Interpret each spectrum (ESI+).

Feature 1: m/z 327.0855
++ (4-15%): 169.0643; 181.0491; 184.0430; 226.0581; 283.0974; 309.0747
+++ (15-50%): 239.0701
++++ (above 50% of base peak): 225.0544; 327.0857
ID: Ion formula C18H15O6+; adduct and structure open. RT 130 s.
Peak assignments: 169.0643 C12H9O+ | 181.0491 C9H9O4+ | 225.0544 C14H9O3+ | 239.0701 C15H11O3+ | 309.0747 C18H13O5+ | 327.0857 precursor
Ranked candidates for C18H14O6 [M+H]+: COC(=O)CC(C1=C(O)C(=O)c2ccccc2C1=O)c1ccco1 15% | other 85%

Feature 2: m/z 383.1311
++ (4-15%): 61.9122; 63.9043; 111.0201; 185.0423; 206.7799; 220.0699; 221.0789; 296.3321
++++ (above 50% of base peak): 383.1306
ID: Ion formula C16H24NaO9+; adduct and structure open. RT 73 s.
Peak assignments: 185.0423 C6H10NaO5+ | 220.0699 C10H13NaO4+• | 221.0789 C10H14NaO4+ | 383.1306 precursor

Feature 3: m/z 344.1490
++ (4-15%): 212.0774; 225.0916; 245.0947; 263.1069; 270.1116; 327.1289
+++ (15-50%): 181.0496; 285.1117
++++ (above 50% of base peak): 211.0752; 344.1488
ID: Best ion formula, uncertain: C19H22NO5+. RT 102 s.
Peak assignments: 181.0496 C9H9O4+ | 211.0752 C14H11O2+ | 225.0916 C15H13O2+ | 263.1069 C18H15O2+ | 270.1116 C16H16NO3+ | 285.1117 C17H17O4+ | 344.1488 precursor

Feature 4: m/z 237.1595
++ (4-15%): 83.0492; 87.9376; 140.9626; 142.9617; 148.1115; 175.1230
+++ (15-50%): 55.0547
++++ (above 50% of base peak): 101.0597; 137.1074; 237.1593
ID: Ion formula C13H21N2O2+; adduct and structure open. RT 43 s.
Peak assignments: 55.0547 C4H7+ | 83.0492 C5H7O+ | 101.0597 C5H9O2+ | 137.1074 C8H13N2+ | 148.1115 C10H14N+ | 175.1230 C11H15N2+ | 237.1593 precursor

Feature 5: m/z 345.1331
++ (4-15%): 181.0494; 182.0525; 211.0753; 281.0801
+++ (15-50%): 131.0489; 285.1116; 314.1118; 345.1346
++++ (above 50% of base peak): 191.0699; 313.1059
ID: Ion formula C19H21O6+; adduct and structure open. RT 129 s.
Peak assignments: 131.0489 C9H7O+ | 181.0494 C9H9O4+ | 191.0699 C11H11O3+ | 211.0753 C14H11O2+ | 281.0801 C17H13O4+ | 285.1116 C17H17O4+ | 313.1059 C18H17O5+ | 345.1346 precursor

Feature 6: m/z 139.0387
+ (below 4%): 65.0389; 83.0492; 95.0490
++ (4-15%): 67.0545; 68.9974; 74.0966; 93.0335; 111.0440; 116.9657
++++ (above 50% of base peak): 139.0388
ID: Ion formula C7H7O3+; adduct and structure open. RT 100 s.
Peak assignments: 65.0389 C5H5+ | 67.0545 C5H7+ | 68.9974 C3HO2+ | 83.0492 C5H7O+ | 93.0335 C6H5O+ | 95.0490 C6H7O+ | 111.0440 C6H7O2+ | 139.0388 precursor
Ranked candidates for C7H6O3 [M+H]+: 3,6-dihydroxycyclohepta-2,4,6-trien-1-one, O=c1cc(O)ccc(O)c1 18% | O=c1ccc(O)ccc1O (in silico) 5% | other 77%

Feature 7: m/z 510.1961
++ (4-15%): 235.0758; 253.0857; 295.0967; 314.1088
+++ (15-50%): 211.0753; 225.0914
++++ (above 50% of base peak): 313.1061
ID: Likely formula C24H28O11 ([M+NH4]+, ion C24H32NO11+). RT 126 s.
Peak assignments: 211.0753 C14H11O2+ | 225.0914 C15H13O2+ | 235.0758 C16H11O2+ | 253.0857 C16H13O3+ | 313.1061 C18H17O5+

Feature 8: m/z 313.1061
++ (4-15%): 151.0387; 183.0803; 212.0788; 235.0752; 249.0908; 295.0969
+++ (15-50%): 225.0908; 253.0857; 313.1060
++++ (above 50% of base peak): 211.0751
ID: Ion formula C18H17O5+; adduct and structure open. RT 158 s.
Peak assignments: 151.0387 C8H7O3+ | 183.0803 C13H11O+ | 211.0751 C14H11O2+ | 225.0908 C15H13O2+ | 235.0752 C16H11O2+ | 249.0908 C17H13O2+ | 253.0857 C16H13O3+ | 295.0969 C18H15O4+ | 313.1060 precursor

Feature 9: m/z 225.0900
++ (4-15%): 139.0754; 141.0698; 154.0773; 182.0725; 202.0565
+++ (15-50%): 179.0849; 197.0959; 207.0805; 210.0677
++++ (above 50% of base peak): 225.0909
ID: Ion formula C15H13O2+; adduct and structure open. RT 153 s.
Peak assignments: 141.0698 C11H9+ | 154.0773 C12H10+• | 179.0849 C14H11+ | 182.0725 C13H10O+• | 197.0959 C14H13O+ | 207.0805 C15H11O+ | 210.0677 C14H10O2+• | 225.0909 precursor

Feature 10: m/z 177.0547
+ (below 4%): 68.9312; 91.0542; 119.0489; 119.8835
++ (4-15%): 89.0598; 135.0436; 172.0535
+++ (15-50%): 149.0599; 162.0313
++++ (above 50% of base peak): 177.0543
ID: Ion formula C10H9O3+; adduct and structure open. RT 49 s.
Peak assignments: 91.0542 C7H7+ | 119.0489 C8H7O+ | 135.0436 C8H7O2+ | 149.0599 C9H9O2+ | 162.0313 C9H6O3+• | 177.0543 precursor

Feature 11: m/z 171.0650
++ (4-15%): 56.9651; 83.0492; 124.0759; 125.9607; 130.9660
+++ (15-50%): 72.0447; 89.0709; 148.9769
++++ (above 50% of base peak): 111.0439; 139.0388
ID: Likely formula C8H10O4 ([M+H]+, ion C8H11O4+). RT 32 s.
Peak assignments: 83.0492 C5H7O+ | 111.0439 C6H7O2+ | 139.0388 C7H7O3+

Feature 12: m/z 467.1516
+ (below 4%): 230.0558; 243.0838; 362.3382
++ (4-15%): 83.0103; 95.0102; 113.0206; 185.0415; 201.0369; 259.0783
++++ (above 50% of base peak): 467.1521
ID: Likely formula C20H28O11 ([M+Na]+, ion C20H28NaO11+). RT 164 s.
Peak assignments: 83.0103 C2H4NaO2+ | 95.0102 C3H4NaO2+ | 113.0206 C3H6NaO3+ | 185.0415 C6H10NaO5+ | 201.0369 C6H10NaO6+ | 243.0838 C9H16NaO6+ | 259.0783 C9H16NaO7+ | 467.1521 precursor
Ranked candidates for C20H28O11 [M+Na]+: COC(=O)C=Cc1ccc(OC(CO)COC2OC(CO)C(O)C(O)C2O)c(OC)c1 (in silico) 11% | other 89%

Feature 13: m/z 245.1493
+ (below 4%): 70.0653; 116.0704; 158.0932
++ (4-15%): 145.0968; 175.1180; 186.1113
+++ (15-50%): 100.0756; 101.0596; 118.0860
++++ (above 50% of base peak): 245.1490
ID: Ion formula C11H21N2O4+; adduct and structure open. RT 28 s.
Peak assignments: 70.0653 C4H8N+ | 100.0756 C5H10NO+ | 101.0596 C5H9O2+ | 116.0704 C5H10NO2+ | 118.0860 C5H12NO2+ | 145.0968 C6H13N2O2+ | 245.1490 precursor

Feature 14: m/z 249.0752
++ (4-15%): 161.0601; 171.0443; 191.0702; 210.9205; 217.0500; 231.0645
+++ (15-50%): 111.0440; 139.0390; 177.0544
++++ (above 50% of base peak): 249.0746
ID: Likely formula C13H12O5 ([M+H]+, ion C13H13O5+). RT 127 s.
Peak assignments: 111.0440 C6H7O2+ | 139.0390 C7H7O3+ | 161.0601 C10H9O2+ | 171.0443 C11H7O2+ | 177.0544 C10H9O3+ | 191.0702 C11H11O3+ | 217.0500 C12H9O4+ | 231.0645 C13H11O4+ | 249.0746 precursor

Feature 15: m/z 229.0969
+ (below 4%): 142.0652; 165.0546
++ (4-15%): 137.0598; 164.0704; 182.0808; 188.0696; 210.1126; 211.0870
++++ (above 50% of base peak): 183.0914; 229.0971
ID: Likely formula C13H12N2O2 ([M+H]+, ion C13H13N2O2+). RT 140 s.
Peak assignments: 137.0598 C8H9O2+ | 142.0652 C10H8N+ | 164.0704 C9H10NO2+ | 183.0914 C12H11N2+ | 188.0696 C11H10NO2+ | 211.0870 C13H11N2O+ | 229.0971 precursor
Ranked candidates for C13H12N2O2 [M+H]+: 1,4,5,10-tetrahydrophenazine-1-carboxylic acid, O=C(O)C1C=CCC2=C1Nc1ccccc1N2 20% | 2-(4,9-dihydro-3H-pyrido[3,4-b]indol-1-yl)acetic acid, O=C(O)CC1=NCCc2c1[nH]c1ccccc21 4% | CC1=NC(C(=O)O)Cc2c1[nH]c1ccccc21 3% | other 73%

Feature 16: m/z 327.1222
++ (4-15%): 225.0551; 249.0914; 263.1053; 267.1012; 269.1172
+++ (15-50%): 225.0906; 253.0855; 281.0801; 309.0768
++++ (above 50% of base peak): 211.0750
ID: Ion formula C19H19O5+; adduct and structure open. RT 159 s.
Peak assignments: 211.0750 C14H11O2+ | 225.0551 C14H9O3+ | 225.0906 C15H13O2+ | 249.0914 C17H13O2+ | 253.0855 C16H13O3+ | 267.1012 C17H15O3+ | 269.1172 C17H17O3+ | 281.0801 C17H13O4+

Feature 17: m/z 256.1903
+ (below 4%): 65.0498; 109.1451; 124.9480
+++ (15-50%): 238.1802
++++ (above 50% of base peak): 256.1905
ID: Ion formula C14H26NO3+; adduct and structure open. RT 129 s.
Peak assignments: 238.1802 C14H24NO2+ | 256.1905 precursor

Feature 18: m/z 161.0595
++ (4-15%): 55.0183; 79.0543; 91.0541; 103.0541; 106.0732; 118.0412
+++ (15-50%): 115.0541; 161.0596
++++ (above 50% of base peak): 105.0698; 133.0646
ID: Ion formula C10H9O2+; adduct and structure open. RT 160 s.
Peak assignments: 55.0183 C3H3O+ | 79.0543 C6H7+ | 91.0541 C7H7+ | 103.0541 C8H7+ | 105.0698 C8H9+ | 115.0541 C9H7+ | 133.0646 C9H9O+ | 161.0596 precursor

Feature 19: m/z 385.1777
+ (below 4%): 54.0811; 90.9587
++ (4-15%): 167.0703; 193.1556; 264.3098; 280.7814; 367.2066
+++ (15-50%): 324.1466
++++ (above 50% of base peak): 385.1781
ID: No annotation. RT 134 s.

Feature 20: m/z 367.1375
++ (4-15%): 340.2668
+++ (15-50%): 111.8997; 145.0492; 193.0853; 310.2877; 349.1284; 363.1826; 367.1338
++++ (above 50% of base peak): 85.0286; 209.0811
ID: C18H23O8+ fits the precursor and fragments; [M+H]+ of C18H22O8. Structure not assigned. RT 147 s.
Peak assignments: 85.0286 C4H5O2+ | 145.0492 C6H9O4+ | 193.0853 C11H13O3+ | 209.0811 C11H13O4+ | 349.1284 C18H21O7+

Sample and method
Sample origin: Homo sapiens
Instrument: Q Exactive
Preparation in this study: Stool extracted with ethanol-water (9:1); reverse-phase C18 LC-MS/MS on a Q Exactive, positive electrospray mode, 5 uL injection.
Treatment: baseline (normal sleep)
Extract: ethanol-water (9:1)
Material: stool
Time: visit 2
Method: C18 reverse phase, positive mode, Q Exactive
Project: ONR Primary - Stool
MassIVE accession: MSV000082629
